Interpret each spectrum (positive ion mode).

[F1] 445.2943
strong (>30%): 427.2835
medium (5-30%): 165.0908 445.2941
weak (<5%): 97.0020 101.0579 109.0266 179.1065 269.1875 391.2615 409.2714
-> Composition C27H41O5+; not identified further. It comes off at 614 s.
Structure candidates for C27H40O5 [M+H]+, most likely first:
CC1COC2(OC3CC4C5CC(=O)C6CC(O)CCC6(C)C5CCC4(C)C3C2C)C(=O)C1 0.07
CC1COC2(OC3CC4C5CCC6CC(O)CCC6(C)C5CC(=O)C4(C)C3C2C)C(=O)C1 0.07
something else 0.86
Peak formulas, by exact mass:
165.0908 = C10H13O2+
427.2835 = C27H39O4+ loss of H2O
445.2941 = C27H41O5+ precursor

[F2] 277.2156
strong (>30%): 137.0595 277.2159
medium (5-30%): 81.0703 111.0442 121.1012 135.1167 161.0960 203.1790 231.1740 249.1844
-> Composition C18H29O2+; not identified further. Class: Fatty Acyls. It comes off at 717 s.
Peak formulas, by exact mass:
81.0703 = C6H9+
111.0442 = C6H7O2+
121.1012 = C9H13+
135.1167 = C10H15+
137.0595 = C8H9O2+
161.0960 = C11H13O+
203.1790 = C15H23+ loss of C3H6O2
231.1740 = C16H23O+ loss of C2H6O
249.1844 = C16H25O2+ loss of C2H4
277.2159 = C18H29O2+ precursor

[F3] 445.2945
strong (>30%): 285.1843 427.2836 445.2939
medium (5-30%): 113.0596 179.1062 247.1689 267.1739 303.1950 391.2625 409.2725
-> Composition C27H41O5+; not identified further. It comes off at 749 s.
Peak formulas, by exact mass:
113.0596 = C6H9O2+
179.1062 = C11H15O2+
247.1689 = C16H23O2+
267.1739 = C19H23O+
285.1843 = C19H25O2+
303.1950 = C19H27O3+
391.2625 = C27H35O2+ loss of 3 H2O
409.2725 = C27H37O3+ loss of 2 H2O
427.2836 = C27H39O4+ loss of H2O
445.2939 = C27H41O5+ precursor

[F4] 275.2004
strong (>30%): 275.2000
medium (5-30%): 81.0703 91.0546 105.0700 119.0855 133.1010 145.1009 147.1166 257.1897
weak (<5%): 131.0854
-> Composition C18H27O2+; not identified further. It comes off at 679 s.
Peak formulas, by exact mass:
81.0703 = C6H9+
91.0546 = C7H7+
105.0700 = C8H9+
119.0855 = C9H11+
131.0854 = C10H11+
133.1010 = C10H13+
145.1009 = C11H13+
147.1166 = C11H15+
257.1897 = C18H25O+ loss of H2O
275.2000 = C18H27O2+ precursor

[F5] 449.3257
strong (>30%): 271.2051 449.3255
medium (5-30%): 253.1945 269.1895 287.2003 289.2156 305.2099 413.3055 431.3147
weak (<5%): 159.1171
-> Composition C27H45O5+; not identified further. It comes off at 619 s.
Peak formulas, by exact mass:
159.1171 = C12H15+
271.2051 = C19H27O+
287.2003 = C19H27O2+
289.2156 = C19H29O2+
305.2099 = C19H29O3+
413.3055 = C27H41O3+ loss of 2 H2O
431.3147 = C27H43O4+ loss of H2O
449.3255 = C27H45O5+ precursor

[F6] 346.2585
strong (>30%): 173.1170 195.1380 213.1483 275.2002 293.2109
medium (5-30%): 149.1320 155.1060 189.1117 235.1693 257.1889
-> C18H36NO5+; most likely C18H32O5 as [M+NH4]+. No structure assigned. Class: Fatty Acyls. It comes off at 602 s.
Peak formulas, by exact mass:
149.1320 = C11H17+
155.1060 = C9H15O2+
173.1170 = C9H17O3+
189.1117 = C9H17O4+
213.1483 = C12H21O3+
235.1693 = C15H23O2+
257.1889 = C18H25O+ loss of H11NO4
275.2002 = C18H27O2+ loss of H9NO3
293.2109 = C18H29O3+ loss of 2 H2O + NH3

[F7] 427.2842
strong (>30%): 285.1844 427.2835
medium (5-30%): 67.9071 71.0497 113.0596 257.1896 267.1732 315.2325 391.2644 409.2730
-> Composition C27H39O4+; not identified further. It comes off at 741 s.
Peak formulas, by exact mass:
71.0497 = C4H7O+
113.0596 = C6H9O2+
257.1896 = C18H25O+
267.1732 = C19H23O+
285.1844 = C19H25O2+
315.2325 = C21H31O2+
409.2730 = C27H37O3+ loss of H2O
427.2835 = C27H39O4+ precursor

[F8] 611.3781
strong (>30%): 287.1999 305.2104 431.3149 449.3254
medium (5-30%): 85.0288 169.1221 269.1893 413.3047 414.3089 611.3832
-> Composition C33H55O10+; not identified further. It comes off at 633 s.
Peak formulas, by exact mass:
85.0288 = C4H5O2+
169.1221 = C10H17O2+
269.1893 = C19H25O+
287.1999 = C19H27O2+
305.2104 = C19H29O3+
413.3047 = C27H41O3+
431.3149 = C27H43O4+
449.3254 = C27H45O5+
611.3832 = C33H55O10+ precursor

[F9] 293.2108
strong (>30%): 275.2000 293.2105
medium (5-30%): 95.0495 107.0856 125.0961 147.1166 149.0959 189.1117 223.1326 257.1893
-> Composition C18H29O3+; not identified further. It comes off at 742 s.
Peak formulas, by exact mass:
95.0495 = C6H7O+
107.0856 = C8H11+
125.0961 = C8H13O+
147.1166 = C11H15+
149.0959 = C10H13O+
223.1326 = C13H19O3+ loss of C5H10
257.1893 = C18H25O+ loss of 2 H2O
275.2000 = C18H27O2+ loss of H2O
293.2105 = C18H29O3+ precursor

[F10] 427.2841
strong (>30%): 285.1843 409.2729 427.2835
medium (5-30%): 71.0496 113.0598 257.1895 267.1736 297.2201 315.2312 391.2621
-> Composition C27H39O4+; not identified further. Possibly formed in the source. It comes off at 673 s.
Peak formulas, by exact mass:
71.0496 = C4H7O+
113.0598 = C6H9O2+
257.1895 = C18H25O+
267.1736 = C19H23O+
285.1843 = C19H25O2+
297.2201 = C21H29O+
315.2312 = C21H31O2+
391.2621 = C27H35O2+ loss of 2 H2O
409.2729 = C27H37O3+ loss of H2O
427.2835 = C27H39O4+ precursor

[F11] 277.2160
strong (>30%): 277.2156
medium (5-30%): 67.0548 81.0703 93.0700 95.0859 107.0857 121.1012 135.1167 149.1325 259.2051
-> Composition C18H29O2+; not identified further. It comes off at 728 s.
Peak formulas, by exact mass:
67.0548 = C5H7+
81.0703 = C6H9+
93.0700 = C7H9+
95.0859 = C7H11+
107.0857 = C8H11+
121.1012 = C9H13+
135.1167 = C10H15+
149.1325 = C11H17+
259.2051 = C18H27O+ loss of H2O
277.2156 = C18H29O2+ precursor

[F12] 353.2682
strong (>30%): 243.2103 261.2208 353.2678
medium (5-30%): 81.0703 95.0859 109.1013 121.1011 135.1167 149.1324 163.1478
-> [M+H]+ of MG 18:3, C21H36O4. It comes off at 758 s.
Peak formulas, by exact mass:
81.0703 = C6H9+
95.0859 = C7H11+
109.1013 = C8H13+
121.1011 = C9H13+
135.1167 = C10H15+
149.1324 = C11H17+
163.1478 = C12H19+
243.2103 = C18H27+
261.2208 = C18H29O+ loss of C3H8O3
353.2678 = C21H37O4+ precursor

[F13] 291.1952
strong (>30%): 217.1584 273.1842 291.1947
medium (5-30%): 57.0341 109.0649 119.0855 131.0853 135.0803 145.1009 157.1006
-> Composition C18H27O3+; not identified further. It comes off at 687 s.
Peak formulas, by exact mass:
57.0341 = C3H5O+
109.0649 = C7H9O+
119.0855 = C9H11+
131.0853 = C10H11+
135.0803 = C9H11O+
145.1009 = C11H13+
157.1006 = C12H13+
217.1584 = C15H21O+ loss of C3H6O2
273.1842 = C18H25O2+ loss of H2O
291.1947 = C18H27O3+ precursor

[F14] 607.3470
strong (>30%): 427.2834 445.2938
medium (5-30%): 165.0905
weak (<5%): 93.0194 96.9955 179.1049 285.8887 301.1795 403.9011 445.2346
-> Composition C33H51O10+; not identified further. It comes off at 614 s.
Peak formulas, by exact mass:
165.0905 = C10H13O2+
427.2834 = C27H39O4+
445.2938 = C27H41O5+

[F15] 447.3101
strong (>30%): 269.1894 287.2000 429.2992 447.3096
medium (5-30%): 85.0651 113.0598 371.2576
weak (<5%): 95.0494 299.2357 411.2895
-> Composition C27H43O5+; not identified further. It comes off at 655 s.
Peak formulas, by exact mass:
85.0651 = C5H9O+
113.0598 = C6H9O2+
269.1894 = C19H25O+
287.2000 = C19H27O2+
371.2576 = C24H35O3+ loss of C3H8O2
429.2992 = C27H41O4+ loss of H2O
447.3096 = C27H43O5+ precursor

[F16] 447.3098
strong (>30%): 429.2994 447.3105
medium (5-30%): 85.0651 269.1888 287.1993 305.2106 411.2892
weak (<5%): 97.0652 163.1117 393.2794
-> Composition C27H43O5+; not identified further. It comes off at 608 s.
Peak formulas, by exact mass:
85.0651 = C5H9O+
97.0652 = C6H9O+
163.1117 = C11H15O+
305.2106 = C19H29O3+
393.2794 = C27H37O2+ loss of 3 H2O
411.2892 = C27H39O3+ loss of 2 H2O
429.2994 = C27H41O4+ loss of H2O
447.3105 = C27H43O5+ precursor

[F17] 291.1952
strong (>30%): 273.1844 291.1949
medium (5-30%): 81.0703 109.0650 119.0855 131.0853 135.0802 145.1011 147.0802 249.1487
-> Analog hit: FA 18:2;O3 | [M+H-2H2O]+ | delta -2.0157 | -H2. That gives C18H27O3+. Treat the relationship as a lead only. It comes off at 731 s.
Peak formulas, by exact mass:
81.0703 = C6H9+
109.0650 = C7H9O+
119.0855 = C9H11+
131.0853 = C10H11+
135.0802 = C9H11O+
145.1011 = C11H13+
147.0802 = C10H11O+
273.1844 = C18H25O2+ loss of H2O
291.1949 = C18H27O3+ precursor

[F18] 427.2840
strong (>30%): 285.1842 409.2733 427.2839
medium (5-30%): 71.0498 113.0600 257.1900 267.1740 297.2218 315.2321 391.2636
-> Composition C27H39O4+; not identified further. It comes off at 753 s.
Peak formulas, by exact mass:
71.0498 = C4H7O+
113.0600 = C6H9O2+
257.1900 = C18H25O+
267.1740 = C19H23O+
285.1842 = C19H25O2+
297.2218 = C21H29O+
315.2321 = C21H31O2+
391.2636 = C27H35O2+ loss of 2 H2O
409.2733 = C27H37O3+ loss of H2O
427.2839 = C27H39O4+ precursor

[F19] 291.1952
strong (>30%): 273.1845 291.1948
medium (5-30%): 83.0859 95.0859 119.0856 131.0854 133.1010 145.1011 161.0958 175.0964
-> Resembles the [M+H-2H2O]+ spectrum of FA 18:2;O3 (m/z 293.2111); the precursor differs by -H2. That gives C18H27O3+. The scaffold is a hypothesis. It comes off at 710 s.
Peak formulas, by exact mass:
83.0859 = C6H11+
95.0859 = C7H11+
119.0856 = C9H11+
131.0854 = C10H11+
133.1010 = C10H13+
145.1011 = C11H13+
161.0958 = C11H13O+
273.1845 = C18H25O2+ loss of H2O
291.1948 = C18H27O3+ precursor

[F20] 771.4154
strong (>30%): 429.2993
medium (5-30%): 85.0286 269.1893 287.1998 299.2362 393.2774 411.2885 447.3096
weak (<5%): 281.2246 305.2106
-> Composition C39H63O15+; not identified further. It comes off at 683 s.
Peak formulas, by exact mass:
85.0286 = C4H5O2+
269.1893 = C19H25O+
287.1998 = C19H27O2+
299.2362 = C21H31O+
305.2106 = C19H29O3+
393.2774 = C27H37O2+
411.2885 = C27H39O3+
429.2993 = C27H41O4+
447.3096 = C27H43O5+

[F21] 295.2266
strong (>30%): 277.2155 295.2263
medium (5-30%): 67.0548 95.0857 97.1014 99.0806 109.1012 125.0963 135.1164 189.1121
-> Composition C18H31O3+; not identified further. It comes off at 634 s.
Peak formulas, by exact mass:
67.0548 = C5H7+
95.0857 = C7H11+
97.1014 = C7H13+
99.0806 = C6H11O+
109.1012 = C8H13+
125.0963 = C8H13O+
135.1164 = C10H15+
277.2155 = C18H29O2+ loss of H2O
295.2263 = C18H31O3+ precursor

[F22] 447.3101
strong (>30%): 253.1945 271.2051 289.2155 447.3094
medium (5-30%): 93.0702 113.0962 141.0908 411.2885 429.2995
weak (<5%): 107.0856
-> Composition C27H43O5+; not identified further. It comes off at 727 s.
Peak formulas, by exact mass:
93.0702 = C7H9+
107.0856 = C8H11+
113.0962 = C7H13O+
141.0908 = C8H13O2+
253.1945 = C19H25+
271.2051 = C19H27O+
289.2155 = C19H29O2+
411.2885 = C27H39O3+ loss of 2 H2O
429.2995 = C27H41O4+ loss of H2O
447.3094 = C27H43O5+ precursor

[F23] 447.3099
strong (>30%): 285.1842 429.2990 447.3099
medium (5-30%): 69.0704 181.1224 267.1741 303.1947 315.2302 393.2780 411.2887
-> Composition C27H43O5+; not identified further. It comes off at 698 s.
Peak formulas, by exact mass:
69.0704 = C5H9+
181.1224 = C11H17O2+
285.1842 = C19H25O2+
303.1947 = C19H27O3+
393.2780 = C27H37O2+ loss of 3 H2O
411.2887 = C27H39O3+ loss of 2 H2O
429.2990 = C27H41O4+ loss of H2O
447.3099 = C27H43O5+ precursor

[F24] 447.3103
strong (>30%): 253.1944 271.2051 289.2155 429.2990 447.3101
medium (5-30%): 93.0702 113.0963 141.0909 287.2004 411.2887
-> Composition C27H43O5+; not identified further. Possibly an in-source product of F20. It comes off at 682 s.
Peak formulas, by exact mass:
93.0702 = C7H9+
113.0963 = C7H13O+
141.0909 = C8H13O2+
253.1944 = C19H25+
271.2051 = C19H27O+
287.2004 = C19H27O2+
289.2155 = C19H29O2+
411.2887 = C27H39O3+ loss of 2 H2O
429.2990 = C27H41O4+ loss of H2O
447.3101 = C27H43O5+ precursor

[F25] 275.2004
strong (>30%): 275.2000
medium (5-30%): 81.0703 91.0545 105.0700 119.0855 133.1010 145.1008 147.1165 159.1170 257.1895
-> Composition C18H27O2+; not identified further. Class: Fatty Acyls. It comes off at 691 s.
Peak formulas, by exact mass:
81.0703 = C6H9+
91.0545 = C7H7+
105.0700 = C8H9+
119.0855 = C9H11+
133.1010 = C10H13+
145.1008 = C11H13+
147.1165 = C11H15+
159.1170 = C12H15+
257.1895 = C18H25O+ loss of H2O
275.2000 = C18H27O2+ precursor

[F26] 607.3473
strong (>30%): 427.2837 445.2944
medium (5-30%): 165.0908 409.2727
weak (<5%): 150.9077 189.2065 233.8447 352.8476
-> Composition C33H51O10+; not identified further. It comes off at 596 s.
Peak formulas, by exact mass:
165.0908 = C10H13O2+
409.2727 = C27H37O3+
427.2837 = C27H39O4+
445.2944 = C27H41O5+

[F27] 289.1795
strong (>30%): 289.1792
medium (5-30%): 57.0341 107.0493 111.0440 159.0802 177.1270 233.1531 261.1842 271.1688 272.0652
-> Composition C18H25O3+; not identified further. It comes off at 759 s.
Peak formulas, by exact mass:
57.0341 = C3H5O+
107.0493 = C7H7O+
111.0440 = C6H7O2+
159.0802 = C11H11O+
177.1270 = C12H17O+
233.1531 = C15H21O2+ loss of C3H4O
261.1842 = C17H25O2+ loss of CO
271.1688 = C18H23O2+ loss of H2O
289.1792 = C18H25O3+ precursor

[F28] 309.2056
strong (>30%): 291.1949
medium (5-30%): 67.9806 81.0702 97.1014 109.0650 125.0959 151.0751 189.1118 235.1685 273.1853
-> Composition C18H29O4+; not identified further. It comes off at 694 s.
Peak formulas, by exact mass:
81.0702 = C6H9+
97.1014 = C7H13+
109.0650 = C7H9O+
125.0959 = C8H13O+
151.0751 = C9H11O2+
189.1118 = C9H17O4+
235.1685 = C15H23O2+ loss of C3H6O2
273.1853 = C18H25O2+ loss of 2 H2O
291.1949 = C18H27O3+ loss of H2O

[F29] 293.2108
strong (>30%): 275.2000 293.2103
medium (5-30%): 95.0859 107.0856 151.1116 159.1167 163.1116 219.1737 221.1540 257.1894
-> Composition C18H29O3+; not identified further. It comes off at 754 s.
Peak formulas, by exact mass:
95.0859 = C7H11+
107.0856 = C8H11+
151.1116 = C10H15O+
159.1167 = C12H15+
163.1116 = C11H15O+
219.1737 = C15H23O+ loss of C3H6O2
221.1540 = C14H21O2+ loss of C4H8O
257.1894 = C18H25O+ loss of 2 H2O
275.2000 = C18H27O2+ loss of H2O
293.2103 = C18H29O3+ precursor

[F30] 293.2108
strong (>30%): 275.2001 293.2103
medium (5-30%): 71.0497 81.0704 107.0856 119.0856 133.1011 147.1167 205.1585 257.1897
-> Composition C18H29O3+; not identified further. It comes off at 603 s.
Peak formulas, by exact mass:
71.0497 = C4H7O+
81.0704 = C6H9+
107.0856 = C8H11+
119.0856 = C9H11+
133.1011 = C10H13+
147.1167 = C11H15+
205.1585 = C14H21O+ loss of C4H8O2
257.1897 = C18H25O+ loss of 2 H2O
275.2001 = C18H27O2+ loss of H2O
293.2103 = C18H29O3+ precursor

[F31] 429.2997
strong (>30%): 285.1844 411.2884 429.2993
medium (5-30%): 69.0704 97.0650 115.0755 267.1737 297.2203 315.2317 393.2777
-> Composition C27H41O4+; not identified further. It comes off at 766 s.
Peak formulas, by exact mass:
69.0704 = C5H9+
97.0650 = C6H9O+
115.0755 = C6H11O2+
267.1737 = C19H23O+
285.1844 = C19H25O2+
297.2203 = C21H29O+
315.2317 = C21H31O2+
393.2777 = C27H37O2+ loss of 2 H2O
411.2884 = C27H39O3+ loss of H2O
429.2993 = C27H41O4+ precursor

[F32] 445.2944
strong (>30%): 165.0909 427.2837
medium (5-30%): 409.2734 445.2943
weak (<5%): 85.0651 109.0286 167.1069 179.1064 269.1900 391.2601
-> Composition C27H41O5+; not identified further. Possibly formed in the source. It comes off at 597 s.
Peak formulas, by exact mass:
165.0909 = C10H13O2+
409.2734 = C27H37O3+ loss of 2 H2O
427.2837 = C27H39O4+ loss of H2O
445.2943 = C27H41O5+ precursor

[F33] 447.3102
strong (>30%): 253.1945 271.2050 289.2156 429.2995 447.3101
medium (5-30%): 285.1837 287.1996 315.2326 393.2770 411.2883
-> Composition C27H43O5+; not identified further. It comes off at 740 s.
Peak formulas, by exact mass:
253.1945 = C19H25+
271.2050 = C19H27O+
287.1996 = C19H27O2+
289.2156 = C19H29O2+
315.2326 = C21H31O2+
411.2883 = C27H39O3+ loss of 2 H2O
429.2995 = C27H41O4+ loss of H2O
447.3101 = C27H43O5+ precursor

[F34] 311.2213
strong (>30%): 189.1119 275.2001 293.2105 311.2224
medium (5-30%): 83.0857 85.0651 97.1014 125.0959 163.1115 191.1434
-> Composition C18H31O4+; not identified further. It comes off at 744 s.
Peak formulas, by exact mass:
83.0857 = C6H11+
85.0651 = C5H9O+
97.1014 = C7H13+
125.0959 = C8H13O+
163.1115 = C11H15O+
189.1119 = C9H17O4+
191.1434 = C13H19O+
275.2001 = C18H27O2+ loss of 2 H2O
293.2105 = C18H29O3+ loss of H2O
311.2224 = C18H31O4+ precursor

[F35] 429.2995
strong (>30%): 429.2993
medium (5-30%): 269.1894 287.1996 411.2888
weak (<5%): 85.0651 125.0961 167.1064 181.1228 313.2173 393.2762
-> Composition C27H41O4+; not identified further. It comes off at 598 s.
Peak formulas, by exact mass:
85.0651 = C5H9O+
125.0961 = C8H13O+
167.1064 = C10H15O2+
181.1228 = C11H17O2+
269.1894 = C19H25O+
287.1996 = C19H27O2+
411.2888 = C27H39O3+ loss of H2O
429.2993 = C27H41O4+ precursor

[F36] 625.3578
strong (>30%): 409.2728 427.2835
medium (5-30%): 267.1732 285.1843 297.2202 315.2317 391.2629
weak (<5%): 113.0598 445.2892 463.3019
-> Composition C33H53O11+; not identified further. Class: Steroids and steroid derivatives. It comes off at 672 s.
Peak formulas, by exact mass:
113.0598 = C6H9O2+
267.1732 = C19H23O+
285.1843 = C19H25O2+
297.2202 = C21H29O+
315.2317 = C21H31O2+
427.2835 = C27H39O4+

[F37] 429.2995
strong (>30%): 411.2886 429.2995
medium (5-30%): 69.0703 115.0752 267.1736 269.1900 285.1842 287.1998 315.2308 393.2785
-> Composition C27H41O4+; not identified further. It comes off at 684 s.
Peak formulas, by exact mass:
69.0703 = C5H9+
115.0752 = C6H11O2+
267.1736 = C19H23O+
269.1900 = C19H25O+
285.1842 = C19H25O2+
287.1998 = C19H27O2+
315.2308 = C21H31O2+
393.2785 = C27H37O2+ loss of 2 H2O
411.2886 = C27H39O3+ loss of H2O
429.2995 = C27H41O4+ precursor

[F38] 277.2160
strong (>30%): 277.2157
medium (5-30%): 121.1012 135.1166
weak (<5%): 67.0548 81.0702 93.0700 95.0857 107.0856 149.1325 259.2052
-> Composition C18H29O2+; not identified further. It comes off at 689 s.
Peak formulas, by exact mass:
67.0548 = C5H7+
81.0702 = C6H9+
93.0700 = C7H9+
95.0857 = C7H11+
107.0856 = C8H11+
121.1012 = C9H13+
135.1166 = C10H15+
149.1325 = C11H17+
259.2052 = C18H27O+ loss of H2O
277.2157 = C18H29O2+ precursor

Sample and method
Organism or sample type: Solanum
Mass spectrometer: Q Exactive Plus
Preparation in this study: Herbarium plant material extracted; LC-MS/MS on Q Exactive Plus in positive mode.
Sample: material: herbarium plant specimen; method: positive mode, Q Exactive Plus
Title: RFA Herbarium Solanum samples 2018
